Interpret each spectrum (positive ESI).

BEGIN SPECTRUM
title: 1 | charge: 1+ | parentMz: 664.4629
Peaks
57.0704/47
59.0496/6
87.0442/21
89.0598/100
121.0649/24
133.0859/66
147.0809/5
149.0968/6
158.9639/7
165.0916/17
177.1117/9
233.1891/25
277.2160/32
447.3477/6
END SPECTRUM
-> Likely formula C34H62O11 ([M+NH4]+, ion C34H66NO11+). Eluted at 483 s.
Peak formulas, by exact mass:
- m/z 57.0704 C4H9+
- m/z 59.0496 C3H7O+
- m/z 87.0442 C4H7O2+
- m/z 89.0598 C4H9O2+
- m/z 121.0649 C8H9O+
- m/z 133.0859 C6H13O3+
- m/z 147.0809 C10H11O+
- m/z 149.0968 C10H13O+
- m/z 165.0916 C10H13O2+
- m/z 177.1117 C8H17O4+
- m/z 233.1891 C16H25O+
- m/z 277.2160 C18H29O2+
Chance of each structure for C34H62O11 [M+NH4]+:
- Oxtoxynol-10, CC(C)(C)CC(C)(C)c1ccc(OCCOCCOCCOCCOCCOCCOCCOCCOCCOCCO)cc1 (0.48)
- CCCCCCCCc1ccc(OCCOCCOCCOCCOCCOCCOCCOCCOCCOCCO)cc1 (0.10)
- something else (0.42)

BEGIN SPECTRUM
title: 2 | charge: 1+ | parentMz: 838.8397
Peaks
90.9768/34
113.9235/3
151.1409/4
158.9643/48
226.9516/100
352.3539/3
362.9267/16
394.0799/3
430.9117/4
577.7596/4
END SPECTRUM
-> No annotation. Eluted at 486 s.

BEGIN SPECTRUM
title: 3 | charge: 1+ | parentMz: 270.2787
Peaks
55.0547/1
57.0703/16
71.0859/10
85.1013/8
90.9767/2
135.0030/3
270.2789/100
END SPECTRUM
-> Ion formula C17H36NO+; adduct and structure open. Eluted at 490 s.
Peak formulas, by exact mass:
- m/z 55.0547 C4H7+
- m/z 57.0703 C4H9+
- m/z 71.0859 C5H11+ (loss of C12H25NO)
- m/z 85.1013 C6H13+ (loss of C11H23NO)
- m/z 270.2789 C17H36NO+ (precursor)

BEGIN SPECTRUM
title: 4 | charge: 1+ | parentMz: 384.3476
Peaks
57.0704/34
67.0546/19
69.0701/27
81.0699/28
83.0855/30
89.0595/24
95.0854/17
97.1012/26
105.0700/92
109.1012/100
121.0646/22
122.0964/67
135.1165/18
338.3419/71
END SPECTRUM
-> Likely formula C23H45NO3 ([M+H]+, ion C23H46NO3+). Eluted at 498 s.
Peak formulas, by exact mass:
- m/z 57.0704 C4H9+
- m/z 67.0546 C5H7+
- m/z 69.0701 C5H9+
- m/z 81.0699 C6H9+
- m/z 83.0855 C6H11+
- m/z 95.0854 C7H11+
- m/z 97.1012 C7H13+
- m/z 105.0700 C8H9+
- m/z 109.1012 C8H13+
- m/z 121.0646 C8H9O+
- m/z 122.0964 C8H12N+
- m/z 135.1165 C10H15+
- m/z 338.3419 C22H44NO+ (loss of CH2O2)
Chance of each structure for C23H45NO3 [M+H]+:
- 23-amino-23-oxotricosanoic acid, NC(=O)CCCCCCCCCCCCCCCCCCCCCC(=O)O (0.23)
- something else (0.77)

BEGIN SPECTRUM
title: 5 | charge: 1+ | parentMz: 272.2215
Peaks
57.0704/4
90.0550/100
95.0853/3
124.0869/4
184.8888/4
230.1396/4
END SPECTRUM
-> Likely formula C15H29NO3 ([M+H]+, ion C15H30NO3+). Eluted at 500 s.
Peak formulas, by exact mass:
- m/z 90.0550 C3H8NO2+ (loss of C12H22O)
Chance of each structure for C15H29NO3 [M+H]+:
- 2-(dodecanoylamino)propanoic acid, CCCCCCCCCCCC(=O)NC(C)C(=O)O (0.07)
- N-Dodecanoyl-N-methylglycine, CCCCCCCCCCCC(=O)N(C)CC(=O)O (0.06)
- something else (0.87)

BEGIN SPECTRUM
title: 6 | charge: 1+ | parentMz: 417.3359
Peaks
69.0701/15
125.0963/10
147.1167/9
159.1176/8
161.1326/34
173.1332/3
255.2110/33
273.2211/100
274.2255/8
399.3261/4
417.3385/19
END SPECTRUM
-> Putatively Tigogenin (C27H44O3, [M+H]+): CC1CCC2(OC1)OC1CC3C4CCC5CC(O)CCC5(C)C4CCC3(C)C1C2C. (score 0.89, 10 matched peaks). Eluted at 504 s.
Peak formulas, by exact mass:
- m/z 69.0701 C5H9+
- m/z 125.0963 C8H13O+
- m/z 147.1167 C11H15+
- m/z 159.1176 C12H15+
- m/z 161.1326 C12H17+
- m/z 173.1332 C13H17+
- m/z 255.2110 C19H27+ (loss of C8H18O3)
- m/z 273.2211 C19H29O+ (loss of C8H16O2)
- m/z 417.3385 C27H45O3+ (precursor)

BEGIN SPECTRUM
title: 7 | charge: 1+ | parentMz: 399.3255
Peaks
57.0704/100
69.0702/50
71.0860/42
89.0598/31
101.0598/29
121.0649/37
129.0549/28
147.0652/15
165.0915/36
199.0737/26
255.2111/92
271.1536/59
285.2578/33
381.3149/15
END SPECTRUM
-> Likely formula C27H42O2 ([M+H]+, ion C27H43O2+). Eluted at 505 s.
Peak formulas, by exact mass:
- m/z 57.0704 C4H9+
- m/z 69.0702 C5H9+
- m/z 71.0860 C5H11+
- m/z 101.0598 C5H9O2+
- m/z 121.0649 C8H9O+
- m/z 165.0915 C10H13O2+
- m/z 255.2111 C19H27+ (loss of C8H16O2)
- m/z 285.2578 C21H33+ (loss of C6H10O2)
- m/z 381.3149 C27H41O+ (loss of H2O)

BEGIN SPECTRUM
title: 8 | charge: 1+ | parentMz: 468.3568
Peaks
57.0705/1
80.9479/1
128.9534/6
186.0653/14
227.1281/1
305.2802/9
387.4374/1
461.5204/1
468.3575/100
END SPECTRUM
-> Unknown. Eluted at 518 s.

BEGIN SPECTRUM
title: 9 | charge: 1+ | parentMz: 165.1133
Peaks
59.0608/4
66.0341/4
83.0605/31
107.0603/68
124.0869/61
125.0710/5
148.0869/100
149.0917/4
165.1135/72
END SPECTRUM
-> Ion formula C8H13N4+; adduct and structure open. Eluted at 544 s.
Peak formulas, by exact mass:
- m/z 83.0605 C4H7N2+ (loss of C4H6N2)
- m/z 107.0603 C6H7N2+ (loss of C2H6N2)
- m/z 124.0869 C6H10N3+ (loss of C2H3N)
- m/z 148.0869 C8H10N3+ (loss of NH3)
- m/z 165.1135 C8H13N4+ (precursor)

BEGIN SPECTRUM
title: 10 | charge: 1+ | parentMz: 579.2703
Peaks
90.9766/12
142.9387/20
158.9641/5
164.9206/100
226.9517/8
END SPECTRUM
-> Unknown. Eluted at 544 s.

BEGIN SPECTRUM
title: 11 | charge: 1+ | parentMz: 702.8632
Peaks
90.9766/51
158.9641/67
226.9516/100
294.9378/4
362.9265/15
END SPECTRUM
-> Not annotated. Eluted at 545 s.

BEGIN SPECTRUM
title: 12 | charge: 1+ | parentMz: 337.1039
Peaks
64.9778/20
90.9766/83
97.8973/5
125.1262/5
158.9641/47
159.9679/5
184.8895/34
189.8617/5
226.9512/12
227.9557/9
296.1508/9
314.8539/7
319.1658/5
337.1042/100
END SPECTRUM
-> Not annotated. Eluted at 546 s.

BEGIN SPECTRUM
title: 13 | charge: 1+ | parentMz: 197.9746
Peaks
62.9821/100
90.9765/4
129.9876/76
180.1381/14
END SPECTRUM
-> No confident match or formula. Eluted at 549 s.

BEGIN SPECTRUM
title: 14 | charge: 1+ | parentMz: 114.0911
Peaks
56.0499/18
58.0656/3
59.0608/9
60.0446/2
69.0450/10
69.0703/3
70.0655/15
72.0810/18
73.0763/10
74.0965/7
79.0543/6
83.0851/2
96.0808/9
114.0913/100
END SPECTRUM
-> Ion formula C6H12NO+; adduct and structure open. Eluted at 558 s.
Peak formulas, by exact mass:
- m/z 56.0499 C3H6N+ (loss of C3H6O)
- m/z 58.0656 C3H8N+ (loss of C3H4O)
- m/z 60.0446 C2H6NO+ (loss of C4H6)
- m/z 69.0703 C5H9+ (loss of CH3NO)
- m/z 70.0655 C4H8N+ (loss of C2H4O)
- m/z 72.0810 C4H10N+ (loss of C2H2O)
- m/z 79.0543 C6H7+ (loss of H2O + NH3)
- m/z 96.0808 C6H10N+ (loss of H2O)
- m/z 114.0913 C6H12NO+ (precursor)

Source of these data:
Species: Homo sapiens
Instrument: Q Exactive
Preparation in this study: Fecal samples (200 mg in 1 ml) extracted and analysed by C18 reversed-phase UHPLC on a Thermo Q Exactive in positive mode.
Treatment: stored in buffer
Material: stool
Method: C18 RP UHPLC positive, Q Exactive
Study: Neurogerm Core buffer-stored samples.
Tags: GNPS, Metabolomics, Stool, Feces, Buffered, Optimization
